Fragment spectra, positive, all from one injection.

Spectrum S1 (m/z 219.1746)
82.9253:2
117.0696:3 = C9H9+
119.0861:5 = C9H11+
141.0008:3
163.1117:3 = C11H15O+ (loss of C4H8)
173.0595:6
201.0551:4
203.1434:25 = C14H19O+ (loss of CH4)
219.1744:100 = C15H23O+ precursor
Result: Composition C15H23O+; not identified further. (p = 0.98). RT = 14.6 min.
Chance of each structure for C15H22O [M+H]+: 3,5-Di-tert-butylbenzaldehyde, CC(C)(C)c1cc(C=O)cc(C(C)(C)C)c1: 14% | dihydro-ar-turmerone, Cc1ccc(C(C)CC(=O)CC(C)C)cc1: 4% | none of these: 82%

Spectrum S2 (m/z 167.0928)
84.0812:4 = C5H10N+ (loss of C2HN3O)
107.0857:4
109.0763:7 = C6H9N2+ (loss of CH2N2O)
111.0919:8 = C6H11N2+ (loss of CN2O)
125.0823:100 = C5H9N4+ (loss of C2H2O)
143.9662:8
150.1026:11
167.0926:11 = C7H11N4O+ precursor
Result: Likely formula C7H10N4O ([M+H]+, ion C7H11N4O+). (p = 0.91). RT = 14.4 min

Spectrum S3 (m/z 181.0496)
79.0548:39 = C6H7+
81.0705:21 = C6H9+ (loss of C3O4)
83.0498:5 = C5H7O+ (loss of C4H2O3)
89.0391:4 = C7H5+ (loss of C2H4O4)
91.0547:100 = C7H7+ (loss of C2H2O4)
93.0704:5 = C7H9+ (loss of C2O4)
95.0496:19 = C6H7O+ (loss of C3H2O3)
97.0652:15
107.0495:39 = C7H7O+ (loss of C2H2O3)
109.0651:16 = C7H9O+ (loss of C2O3)
117.0337:9 = C8H5O+ (loss of CH2O2 + H2O)
119.0495:19
125.0599:11 = C7H9O2+ (loss of C2O2)
135.0442:55 = C8H7O2+ (loss of CH2O2)
137.0598:5 = C8H9O2+ (loss of CO2)
145.0285:51
153.0546:10 = C8H9O3+ (loss of CO)
163.0390:29 = C9H7O3+ (loss of H2O)
181.0495:40 = C9H9O4+ precursor
Result: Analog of Cantharidin (CC12C(=O)OC(=O)C1(C)C1CCC2O1); mass difference -16.0313, -CH4. (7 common, 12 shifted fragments) Likely C9H8O4, observed as [M+H]+. Treat the relationship as a lead only. RT = 14.4 min

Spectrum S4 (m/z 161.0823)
54.0346:15 = C3H4N+
66.0345:6 = C4H4N+ (loss of C4H5N3)
67.0297:9 = C3H3N2+ (loss of C5H6N2)
68.0501:53 = C4H6N+ (loss of C4H3N3)
69.0453:10 = C3H5N2+ (loss of C5H4N2)
78.0344:4 = C5H4N+ (loss of C3H5N3)
79.0296:34 = C4H3N2+ (loss of C4H6N2)
80.0500:4 = C5H6N+ (loss of C3H3N3)
88.0221:4
92.0501:11 = C6H6N+ (loss of C2H3N3)
93.0452:80 = C5H5N2+ (loss of C3H4N2)
94.0532:4
95.0609:20 = C5H7N2+ (loss of C3H2N2)
96.0448:23
105.0703:5
107.0608:6 = C6H7N2+ (loss of C2H2N2)
108.0561:8 = C5H6N3+ (loss of C3H3N)
111.0554:8
116.9748:4
119.0605:19 = C7H7N2+ (loss of CH2N2)
120.0559:95 = C6H6N3+ (loss of C2H3N)
121.0638:24 = C6H7N3+•
132.9698:7
133.0649:29
134.0714:24 = C7H8N3+ (loss of HCN)
136.0509:6
150.9804:4
161.0825:100 = C8H9N4+ precursor
Result: Composition C8H9N4+; not identified further. (p = 1.00). RT = 14.4 min

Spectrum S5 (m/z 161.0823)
54.0346:12 = C3H4N+
55.9351:5
66.0347:6 = C4H4N+ (loss of C4H5N3)
67.0298:7 = C3H3N2+ (loss of C5H6N2)
68.0502:50 = C4H6N+ (loss of C4H3N3)
69.0453:9 = C3H5N2+ (loss of C5H4N2)
79.0297:35 = C4H3N2+ (loss of C4H6N2)
91.0549:5
92.0499:9 = C6H6N+ (loss of C2H3N3)
93.0453:74 = C5H5N2+ (loss of C3H4N2)
95.0609:19 = C5H7N2+ (loss of C3H2N2)
96.0449:22
105.0453:5 = C6H5N2+ (loss of C2H4N2)
105.0702:7
107.0610:6 = C6H7N2+ (loss of C2H2N2)
108.0559:5 = C5H6N3+ (loss of C3H3N)
111.0555:10
119.0604:16 = C7H7N2+ (loss of CH2N2)
119.0856:6
120.0559:91 = C6H6N3+ (loss of C2H3N)
121.0638:29 = C6H7N3+•
132.9694:13
133.0650:34
133.1015:5
134.0712:25 = C7H8N3+ (loss of HCN)
136.0507:6
150.9805:5
161.0821:100 = C8H9N4+ precursor
Result: Composition C8H9N4+; not identified further. (p = 1.00). RT = 14.5 min

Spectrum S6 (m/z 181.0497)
79.0549:41 = C6H7+
81.0705:21 = C6H9+ (loss of C3O4)
83.0498:5 = C5H7O+ (loss of C4H2O3)
89.0390:4 = C7H5+ (loss of C2H4O4)
91.0548:100 = C7H7+ (loss of C2H2O4)
93.0705:4 = C7H9+ (loss of C2O4)
95.0497:18 = C6H7O+ (loss of C3H2O3)
97.0653:16
107.0496:37 = C7H7O+ (loss of C2H2O3)
109.0652:13 = C7H9O+ (loss of C2O3)
117.0338:9 = C8H5O+ (loss of CH2O2 + H2O)
119.0495:20
125.0600:12 = C7H9O2+ (loss of C2O2)
135.0442:56 = C8H7O2+ (loss of CH2O2)
137.0600:5 = C8H9O2+ (loss of CO2)
145.0286:55
153.0547:11 = C8H9O3+ (loss of CO)
153.9805:5
163.0391:28 = C9H7O3+ (loss of H2O)
181.0497:39 = C9H9O4+ precursor
Result: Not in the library, but it fragments like Cantharidin (CC12C(=O)OC(=O)C1(C)C1CCC2O1) offset by -16.0313 = -CH4. 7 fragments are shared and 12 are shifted. Likely C9H8O4, observed as [M+H]+. The formula is firmer than the structure. RT = 14.7 min

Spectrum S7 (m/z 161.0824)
54.0345:12 = C3H4N+
55.9351:7
66.0343:9 = C4H4N+ (loss of C4H5N3)
67.0296:8 = C3H3N2+ (loss of C5H6N2)
68.0502:46 = C4H6N+ (loss of C4H3N3)
69.0456:9 = C3H5N2+ (loss of C5H4N2)
79.0297:36 = C4H3N2+ (loss of C4H6N2)
88.0219:8
91.0542:7
92.0498:8 = C6H6N+ (loss of C2H3N3)
93.0453:73 = C5H5N2+ (loss of C3H4N2)
95.0606:12 = C5H7N2+ (loss of C3H2N2)
96.0446:17
105.0697:15
107.0602:7 = C6H7N2+ (loss of C2H2N2)
111.0555:7
119.0605:15 = C7H7N2+ (loss of CH2N2)
120.0560:89 = C6H6N3+ (loss of C2H3N)
121.0639:30 = C6H7N3+•
132.9689:31
133.0649:74
133.1010:8
134.0716:26 = C7H8N3+ (loss of HCN)
134.9850:10
137.9975:10
144.0547:8
150.9801:16
161.0818:100 = C8H9N4+ precursor
Result: Composition C8H9N4+; not identified further. (p = 1.00). RT = 14.7 min

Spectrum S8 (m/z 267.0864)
67.9355:25
70.0430:12
73.0474:47
91.0579:32
109.0656:13 = C7H9O+
121.1020:17 = C9H13+
147.0808:27 = C10H11O+
149.0962:25 = C10H13O+
159.0213:16
161.0603:21 = C10H9O2+
175.0752:100 = C11H11O2+ (loss of C2H4O4)
187.1851:13
193.0855:31 = C11H13O3+ (loss of C2H2O3)
203.0701:37 = C12H11O3+ (loss of CH2O2 + H2O)
213.0307:15
221.0805:74 = C12H13O4+ (loss of CH2O2)
224.2410:23
249.0521:44
252.9834:13
Result: Likely formula C13H14O6 ([M+H]+, ion C13H15O6+). (p = 0.93). RT = 14.4 min.
Chance of each structure for C13H14O6 [M+H]+: CC1=CC(C2CC(=O)OC2O)CC2C(=O)OC(=O)C12: 12% | CC1CC2(CC(=O)OC(=O)C2)CC2C(=O)OC(=O)C12: 4% | none of these: 84%

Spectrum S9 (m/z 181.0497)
79.0548:38 = C6H7+
81.0705:22 = C6H9+ (loss of C3O4)
83.0498:5 = C5H7O+ (loss of C4H2O3)
89.0390:5 = C7H5+ (loss of C2H4O4)
91.0547:100 = C7H7+ (loss of C2H2O4)
93.0702:4 = C7H9+ (loss of C2O4)
95.0496:19 = C6H7O+ (loss of C3H2O3)
97.0653:14
107.0495:41 = C7H7O+ (loss of C2H2O3)
109.0652:13 = C7H9O+ (loss of C2O3)
117.0339:9 = C8H5O+ (loss of CH2O2 + H2O)
119.0494:19
125.0599:10 = C7H9O2+ (loss of C2O2)
135.0442:53 = C8H7O2+ (loss of CH2O2)
137.0601:5 = C8H9O2+ (loss of CO2)
145.0285:51
153.0549:8 = C8H9O3+ (loss of CO)
153.9801:5
163.0390:24 = C9H7O3+ (loss of H2O)
181.0496:37 = C9H9O4+ precursor
Result: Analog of Cantharidin (CC12C(=O)OC(=O)C1(C)C1CCC2O1); mass difference -16.0313, -CH4. (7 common, 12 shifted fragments) That gives C9H8O4 ([M+H]+). The link is tentative. RT = 14.6 min

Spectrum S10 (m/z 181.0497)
79.0549:40 = C6H7+
81.0705:20 = C6H9+ (loss of C3O4)
83.0499:5 = C5H7O+ (loss of C4H2O3)
89.0393:4 = C7H5+ (loss of C2H4O4)
91.0548:100 = C7H7+ (loss of C2H2O4)
95.0497:19 = C6H7O+ (loss of C3H2O3)
97.0654:16
107.0496:40 = C7H7O+ (loss of C2H2O3)
109.0653:16 = C7H9O+ (loss of C2O3)
117.0338:8 = C8H5O+ (loss of CH2O2 + H2O)
119.0495:19
125.0601:11 = C7H9O2+ (loss of C2O2)
135.0443:58 = C8H7O2+ (loss of CH2O2)
145.0286:52
153.0547:10 = C8H9O3+ (loss of CO)
153.9807:4
163.0390:26 = C9H7O3+ (loss of H2O)
181.0498:41 = C9H9O4+ precursor
Result: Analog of Cantharidin (CC12C(=O)OC(=O)C1(C)C1CCC2O1); mass difference -16.0313, -CH4. (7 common, 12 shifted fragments) That gives C9H8O4 ([M+H]+). The formula is firmer than the structure. RT = 14.5 min

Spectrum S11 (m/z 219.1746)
74.9328:2
119.0855:7 = C9H11+
127.0789:3
167.9995:3
173.0594:7
203.1435:23 = C14H19O+ (loss of CH4)
211.8146:3
219.1745:100 = C15H23O+ precursor
Result: Composition C15H23O+; not identified further. (p = 0.98). RT = 14.5 min

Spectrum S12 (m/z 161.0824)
54.0346:15 = C3H4N+
55.9350:6
66.0344:10 = C4H4N+ (loss of C4H5N3)
67.0299:7 = C3H3N2+ (loss of C5H6N2)
68.0502:42 = C4H6N+ (loss of C4H3N3)
69.0455:8 = C3H5N2+ (loss of C5H4N2)
79.0297:34 = C4H3N2+ (loss of C4H6N2)
91.0545:5
92.0499:10 = C6H6N+ (loss of C2H3N3)
93.0453:73 = C5H5N2+ (loss of C3H4N2)
94.0404:5 = C4H4N3+ (loss of C4H5N)
94.0532:4
95.0608:18 = C5H7N2+ (loss of C3H2N2)
96.0450:20
105.0704:9
108.0561:9 = C5H6N3+ (loss of C3H3N)
111.0558:9
119.0605:20 = C7H7N2+ (loss of CH2N2)
119.0858:8
120.0559:89 = C6H6N3+ (loss of C2H3N)
121.0635:34 = C6H7N3+•
132.9691:20
133.0650:56
133.1015:6
134.0715:27 = C7H8N3+ (loss of HCN)
134.9850:5
150.9802:9
161.0821:100 = C8H9N4+ precursor
Result: Composition C8H9N4+; not identified further. (p = 1.00). RT = 14.6 min

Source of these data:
Instrument: Q Exactive
Study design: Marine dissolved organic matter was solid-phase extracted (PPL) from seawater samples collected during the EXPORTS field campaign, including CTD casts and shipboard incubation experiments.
Run details: method: LC-MS/MS positive mode, Q Exactive; run type: blank
Dataset: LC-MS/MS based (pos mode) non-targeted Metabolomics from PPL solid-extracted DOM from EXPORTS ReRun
